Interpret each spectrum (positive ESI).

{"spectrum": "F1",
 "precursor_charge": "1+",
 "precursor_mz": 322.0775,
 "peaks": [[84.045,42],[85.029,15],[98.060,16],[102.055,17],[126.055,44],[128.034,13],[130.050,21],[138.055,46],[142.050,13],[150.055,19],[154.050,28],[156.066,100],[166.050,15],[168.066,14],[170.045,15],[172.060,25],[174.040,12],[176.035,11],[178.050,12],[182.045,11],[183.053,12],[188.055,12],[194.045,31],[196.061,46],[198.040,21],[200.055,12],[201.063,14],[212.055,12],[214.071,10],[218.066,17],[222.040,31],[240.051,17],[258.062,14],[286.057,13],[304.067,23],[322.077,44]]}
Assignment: Peaks explained: 196.061 C9H10NO4+, 156.066 C7H10NO3+, 138.055 C7H8NO2+, 126.055 C6H8NO2+. C11H16NO10+; most likely C11H15NO10 as [M+H]+. No structure assigned. Class: Carboxylic acids and derivatives. Retention time: 36 s.
Possible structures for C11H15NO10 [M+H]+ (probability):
- O=C(O)CCC(NC(CC(C(=O)O)C(=O)O)C(=O)O)C(=O)O (in silico), p=13%
- O=C(O)CCC(NC(=O)CC(O)(CC(=O)O)C(=O)O)C(=O)O, p=9%
- something else, p=78%

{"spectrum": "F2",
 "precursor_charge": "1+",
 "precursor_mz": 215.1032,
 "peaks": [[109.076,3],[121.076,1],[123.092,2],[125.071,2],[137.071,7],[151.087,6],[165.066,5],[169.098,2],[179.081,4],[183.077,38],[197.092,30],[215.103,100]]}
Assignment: Assigned ions: 197.092 C9H13N2O3+, 183.077 C8H11N2O3+, 137.071 C7H9N2O+. C9H15N2O4+; most likely C9H14N2O4 as [M+H]+. No structure assigned. Retention time: 37 s.

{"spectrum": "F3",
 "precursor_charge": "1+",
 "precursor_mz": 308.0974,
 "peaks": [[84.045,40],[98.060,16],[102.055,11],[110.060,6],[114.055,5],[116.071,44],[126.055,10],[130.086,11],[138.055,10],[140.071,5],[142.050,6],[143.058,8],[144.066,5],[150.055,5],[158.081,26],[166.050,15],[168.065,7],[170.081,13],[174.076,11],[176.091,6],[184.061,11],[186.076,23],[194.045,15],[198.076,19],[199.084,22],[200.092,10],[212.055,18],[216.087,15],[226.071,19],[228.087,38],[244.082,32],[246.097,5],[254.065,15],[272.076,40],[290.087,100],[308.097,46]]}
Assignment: Main product ions: 290.087 C11H16NO8+, 272.076 C11H14NO7+, 244.082 C10H14NO6+, 228.087 C10H14NO5+, 116.071 C5H10NO2+, 84.045 C4H6NO+. Composition C11H18NO9+; not identified further. Retention time: 85 s.

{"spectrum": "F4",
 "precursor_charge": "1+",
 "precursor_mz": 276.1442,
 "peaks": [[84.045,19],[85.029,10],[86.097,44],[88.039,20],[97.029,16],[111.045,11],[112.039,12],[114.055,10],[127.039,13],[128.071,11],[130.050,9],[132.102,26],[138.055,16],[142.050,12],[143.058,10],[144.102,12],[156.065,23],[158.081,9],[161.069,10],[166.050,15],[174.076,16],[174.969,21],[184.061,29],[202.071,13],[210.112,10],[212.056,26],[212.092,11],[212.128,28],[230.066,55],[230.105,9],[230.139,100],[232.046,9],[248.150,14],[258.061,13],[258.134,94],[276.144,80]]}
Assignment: Fragment formulas: 258.134 C12H20NO5+, 230.139 C11H20NO4+. Composition C12H22NO6+; not identified further. Class: Carboxylic acids and derivatives. Retention time: 33 s.
Possible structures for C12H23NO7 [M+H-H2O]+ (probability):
- CC(C)CC(NCC(=O)C(O)C(O)C(O)CO)C(=O)O, p=10%
- something else, p=90%

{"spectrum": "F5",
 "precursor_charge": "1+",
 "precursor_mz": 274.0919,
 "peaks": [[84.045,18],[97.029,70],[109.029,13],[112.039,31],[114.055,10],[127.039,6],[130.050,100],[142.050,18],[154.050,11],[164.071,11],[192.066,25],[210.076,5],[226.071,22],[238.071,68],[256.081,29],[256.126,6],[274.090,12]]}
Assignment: Assigned ions: 256.081 C11H14NO6+, 238.071 C11H12NO5+, 192.066 C10H10NO3+, 130.050 C5H8NO3+, 112.039 C5H6NO2+, 97.029 C5H5O2+. Composition C11H16NO7+; not identified further. Class: Carboxylic acids and derivatives. Retention time: 37 s.
Possible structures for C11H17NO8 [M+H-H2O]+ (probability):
- N-Fructosyl pyroglutamate, O=C(O)C1CCC(=O)N1CC1(O)OC(CO)C(O)C1O, p=12%
- O=C(O)C1CCC(=O)N1CC1(O)OCC(O)C(O)C1O, p=7%
- O=C(CN1C(=O)CCC1C(=O)O)C(O)C(O)C(O)CO, p=4%
- something else, p=77%

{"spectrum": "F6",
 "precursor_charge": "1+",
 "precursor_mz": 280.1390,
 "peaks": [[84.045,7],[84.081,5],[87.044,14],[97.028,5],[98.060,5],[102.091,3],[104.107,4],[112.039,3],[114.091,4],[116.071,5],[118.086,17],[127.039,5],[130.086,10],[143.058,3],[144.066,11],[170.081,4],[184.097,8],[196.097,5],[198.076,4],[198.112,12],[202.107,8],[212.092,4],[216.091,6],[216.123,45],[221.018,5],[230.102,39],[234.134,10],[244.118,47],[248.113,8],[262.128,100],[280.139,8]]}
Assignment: C11H22NO7+; most likely C11H21NO7 as [M+H]+. No structure assigned. Class: Carboxylic acids and derivatives. Retention time: 31 s.
Possible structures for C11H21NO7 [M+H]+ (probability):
- N-(1-Deoxy-1-fructosyl)valine, CC(C)C(NCC1(O)OC(CO)C(O)C1O)C(=O)O, p=10%
- N-(1-deoxy-fructopyranos-1-yl)-valine betaine, CC(C)C(NCC1(O)OCC(O)C(O)C1O)C(=O)O, p=7%
- CC(C)C(NCC(=O)C(O)C(O)C(O)CO)C(=O)O, p=5%
- CC(C)C(NC(C=O)C(O)C(O)C(O)CO)C(=O)O, p=4%
- something else, p=74%

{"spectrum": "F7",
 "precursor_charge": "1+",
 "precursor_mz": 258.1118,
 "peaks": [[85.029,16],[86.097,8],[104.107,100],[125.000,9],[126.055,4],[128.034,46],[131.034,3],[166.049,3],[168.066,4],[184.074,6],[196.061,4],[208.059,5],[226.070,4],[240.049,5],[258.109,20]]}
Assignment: Assigned ions: 128.034 C5H6NO3+, 104.107 C5H14NO+. Composition C8H21NO6P+; not identified further. Retention time: 40 s.

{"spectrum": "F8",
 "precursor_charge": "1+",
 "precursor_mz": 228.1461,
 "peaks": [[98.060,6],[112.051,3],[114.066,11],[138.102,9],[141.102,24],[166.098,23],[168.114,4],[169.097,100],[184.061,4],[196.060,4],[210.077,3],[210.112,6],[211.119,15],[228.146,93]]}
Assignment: Peaks explained: 211.119 C9H15N4O2+, 169.097 C8H13N2O2+, 166.098 C8H12N3O+, 141.102 C7H13N2O+. C9H18N5O2+; most likely C9H17N5O2 as [M+H]+. No structure assigned. Retention time: 37 s.

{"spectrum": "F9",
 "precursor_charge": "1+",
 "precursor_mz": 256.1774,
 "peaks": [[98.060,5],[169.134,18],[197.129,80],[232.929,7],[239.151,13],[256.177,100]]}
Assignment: C11H22N5O2+; most likely C11H21N5O2 as [M+H]+. No structure assigned. Class: Carboxylic acids and derivatives. Retention time: 149 s.
Possible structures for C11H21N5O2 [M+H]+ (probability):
- CC(C)C1NC(=O)C(CCCNC(=N)N)NC1=O (in silico), p=15%
- CC1CC(C(N)=O)NC(=O)C1CCCN=C(N)N, p=3%
- CC1CC(NC(=O)CCCCN=C(N)N)C(=O)N1, p=3%
- something else, p=79%

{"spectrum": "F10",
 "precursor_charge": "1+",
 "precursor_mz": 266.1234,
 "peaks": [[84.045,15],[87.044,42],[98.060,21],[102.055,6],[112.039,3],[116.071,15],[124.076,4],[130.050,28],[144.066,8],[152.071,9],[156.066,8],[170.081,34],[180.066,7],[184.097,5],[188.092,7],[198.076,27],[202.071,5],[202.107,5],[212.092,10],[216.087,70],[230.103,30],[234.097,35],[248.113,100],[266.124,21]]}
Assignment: Main product ions: 248.113 C10H18NO6+, 216.087 C9H14NO5+, 87.044 C4H7O2+. C10H20NO7+; most likely C10H19NO7 as [M+H]+. No structure assigned. Retention time: 33 s.
Possible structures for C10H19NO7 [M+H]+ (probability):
- O=C(O)CCCC(NCC(O)C(O)CO)C(=O)O, p=9%
- 1-[(3-carboxypropyl)amino]-1-deoxy-fructofuranose, O=C(O)CCCNCC1(O)OC(CO)C(O)C1O, p=3%
- something else, p=88%

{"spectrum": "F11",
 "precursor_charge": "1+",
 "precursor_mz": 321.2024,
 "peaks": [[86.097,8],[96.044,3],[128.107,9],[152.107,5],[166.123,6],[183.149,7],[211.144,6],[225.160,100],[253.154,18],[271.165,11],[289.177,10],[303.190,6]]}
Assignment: Peaks explained: 253.154 C13H21N2O3+, 225.160 C12H21N2O2+. C14H29N2O6+; most likely C14H28N2O6 as [M+H]+. No structure assigned. Retention time: 81 s.

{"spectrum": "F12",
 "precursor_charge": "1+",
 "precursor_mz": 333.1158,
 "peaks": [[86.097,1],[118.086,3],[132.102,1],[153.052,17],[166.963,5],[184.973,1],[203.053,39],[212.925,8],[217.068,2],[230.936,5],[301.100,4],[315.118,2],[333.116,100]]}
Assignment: Main product ions: 217.068 C7H14NaO6+, 203.053 C6H12NaO6+, 153.052 C6H10NaO3+. C12H22NaO9+; most likely C12H22O9 as [M+Na]+. No structure assigned. Retention time: 38 s.

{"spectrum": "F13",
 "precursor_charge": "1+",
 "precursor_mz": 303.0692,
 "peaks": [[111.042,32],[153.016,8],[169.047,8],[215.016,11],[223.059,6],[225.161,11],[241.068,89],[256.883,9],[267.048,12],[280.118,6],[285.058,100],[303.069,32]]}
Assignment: Fragment formulas: 285.058 C10H14NaO8+, 241.068 C9H14NaO6+. C10H16NaO9+; most likely C10H16O9 as [M+Na]+. No structure assigned. Retention time: 85 s.

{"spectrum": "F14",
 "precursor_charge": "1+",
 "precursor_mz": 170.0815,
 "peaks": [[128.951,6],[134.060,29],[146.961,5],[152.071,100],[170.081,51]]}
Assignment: Assigned ions: 152.071 C8H10NO2+, 134.060 C8H8NO+. Composition C8H12NO3+; not identified further. Retention time: 38 s.

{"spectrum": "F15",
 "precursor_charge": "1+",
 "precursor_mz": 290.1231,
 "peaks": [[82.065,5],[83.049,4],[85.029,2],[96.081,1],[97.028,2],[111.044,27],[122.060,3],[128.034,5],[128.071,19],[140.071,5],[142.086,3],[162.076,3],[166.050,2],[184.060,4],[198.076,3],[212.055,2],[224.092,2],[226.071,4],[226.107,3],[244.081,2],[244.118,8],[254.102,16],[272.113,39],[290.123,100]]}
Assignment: Assigned ions: 272.113 C12H18NO6+, 254.102 C12H16NO5+, 128.071 C6H10NO2+, 111.044 C6H7O2+. Composition C12H20NO7+; not identified further. Retention time: 34 s.

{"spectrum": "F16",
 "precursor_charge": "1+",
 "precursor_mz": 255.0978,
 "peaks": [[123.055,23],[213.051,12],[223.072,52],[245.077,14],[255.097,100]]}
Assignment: Peaks explained: 223.072 C10H11N2O4+, 213.051 C8H9N2O5+, 123.055 C6H7N2O+. Composition C11H15N2O5+; not identified further. Retention time: 33 s.

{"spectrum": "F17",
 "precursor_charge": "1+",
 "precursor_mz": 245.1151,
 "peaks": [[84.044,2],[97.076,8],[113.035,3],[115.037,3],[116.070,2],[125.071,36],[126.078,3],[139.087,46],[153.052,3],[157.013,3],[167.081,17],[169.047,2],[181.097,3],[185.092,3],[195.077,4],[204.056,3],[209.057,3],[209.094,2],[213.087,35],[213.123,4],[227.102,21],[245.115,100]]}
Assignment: Peaks explained: 139.087 C7H11N2O+, 125.071 C6H9N2O+. C10H17N2O5+; most likely C10H16N2O5 as [M+H]+. No structure assigned. Retention time: 44 s.

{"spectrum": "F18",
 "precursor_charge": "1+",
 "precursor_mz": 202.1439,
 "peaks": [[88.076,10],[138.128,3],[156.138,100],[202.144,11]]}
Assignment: Assigned ions: 156.138 C9H18NO+, 88.076 C4H10NO+. C10H20NO3+; most likely C10H19NO3 as [M+H]+. No structure assigned. Class: Carboxylic acids and derivatives. Retention time: 64 s.
Possible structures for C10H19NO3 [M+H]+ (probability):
- CC(=O)C(C)NC(CC(C)C)C(=O)O (in silico), p=8%
- CCC(C)C(NC(C)C(C)=O)C(=O)O (in silico), p=7%
- something else, p=85%

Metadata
Species: Serratia plymuthica
Acquired on: Q-Exactive
Preparation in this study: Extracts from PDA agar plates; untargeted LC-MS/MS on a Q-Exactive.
Medium: PDA agar
Treatment: monoculture
Title: Fusarium - Serratia Interaction
